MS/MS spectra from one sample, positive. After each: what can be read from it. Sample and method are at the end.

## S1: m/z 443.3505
[55.0544, 7] C4H7+
[67.0541, 7] C5H7+
[69.0700, 6] C5H9+
[81.0697, 23] C6H9+
[93.0697, 4] C7H9+
[95.0852, 12] C7H11+
[97.1012, 5] C7H13+
[107.0860, 5] C8H11+
[109.1011, 12] C8H13+
[124.8289, 5]
[135.1168, 5] C10H15+
[137.0962, 9] C9H13O+
[149.0962, 15] C10H13O+
[162.9207, 4]
[165.0910, 100] C10H13O2+
[177.0912, 5] C11H13O2+
[177.9724, 6]
[191.1066, 5] C12H15O2+
[205.1223, 13] C13H17O2+
[262.7043, 4]
[266.8766, 4]
[277.9340, 4]
[424.9237, 5]
[443.3520, 18] C29H47O3+ (precursor)
Call: The ion is C29H47O3+. Class: Prenol lipids. It comes off at 481 s.
Chance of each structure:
- 13'-carboxy-alpha-tocopherol, Cc1c(C)c2c(c(C)c1O)CCC(C)(CCCC(C)CCCC(C)CCCC(C)C(=O)O)O2 as [M+H-H2O]+ (17%)
- CC(C)=CCCC(C)=CCCC(C)=CCCC(C)(O)CCc1c(C)c(O)c(C)c(C)c1O as [M+H]+ (6%)
- CC(C=O)=CCCC(C)CCCC(C)CCCC1(C)CCc2c(C)c(O)c(C)c(C)c2O1 as [M+H]+ (in silico) (4%)
- not listed (73%)

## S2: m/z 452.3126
[55.0545, 21] C4H7+
[56.0498, 7] C3H6N+
[57.0701, 8] C4H9+
[58.0653, 8] C3H8N+
[67.0544, 5] C5H7+
[69.0697, 9] C5H9+
[73.9478, 3]
[81.0698, 6] C6H9+
[83.0854, 6] C6H11+
[84.0806, 33] C5H10N+
[95.0856, 8] C7H11+
[97.0418, 3]
[98.0962, 5] C6H12N+
[98.9840, 8] H4O4P+
[155.0104, 10] C3H8O5P+
[280.2998, 100] C19H38N+
[298.3103, 52] C19H40NO+
[310.9141, 4]
[434.3030, 31] C22H45NO5P+
[452.3125, 69] C22H47NO6P+ (precursor)
Call: Lipid LPE O-17:1 (C22H46NO6P, [M+H]+); chains and positions are not fixed. It comes off at 482 s.

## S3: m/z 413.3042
[55.0545, 16] C4H7+
[67.0542, 12] C5H7+
[69.0698, 14] C5H9+
[81.0698, 34] C6H9+
[83.0493, 9] C5H7O+
[83.0854, 7] C6H11+
[91.0538, 8] C7H7+
[93.0700, 32] C7H9+
[95.0855, 39] C7H11+
[97.0647, 16] C6H9O+
[97.1011, 18] C7H13+
[105.0699, 17] C8H9+
[107.0854, 22] C8H11+
[109.1011, 28] C8H13+
[121.1011, 20] C9H13+
[125.0965, 8] C8H13O+
[135.1168, 28] C10H15+
[145.1013, 10] C11H13+
[149.0958, 10] C10H13O+
[149.1320, 12] C11H17+
[157.1006, 13] C12H13+
[161.0964, 23] C11H13O+
[163.1111, 13] C11H15O+
[173.0961, 11] C12H13O+
[175.1119, 16] C12H15O+
[277.2156, 23] C18H29O2+
[367.3009, 11]
[413.3041, 100] C27H41O3+ (precursor)
Call: The ion is C27H41O3+. Class: Steroids and steroid derivatives. It comes off at 482 s.

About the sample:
Source: Mus musculus
MS platform: Q Exactive
Material: cecum
Extract: 70% methanol
Data set: BAAT knockout mouse metabolome
Tags: Mouse, bile acid, BAAT
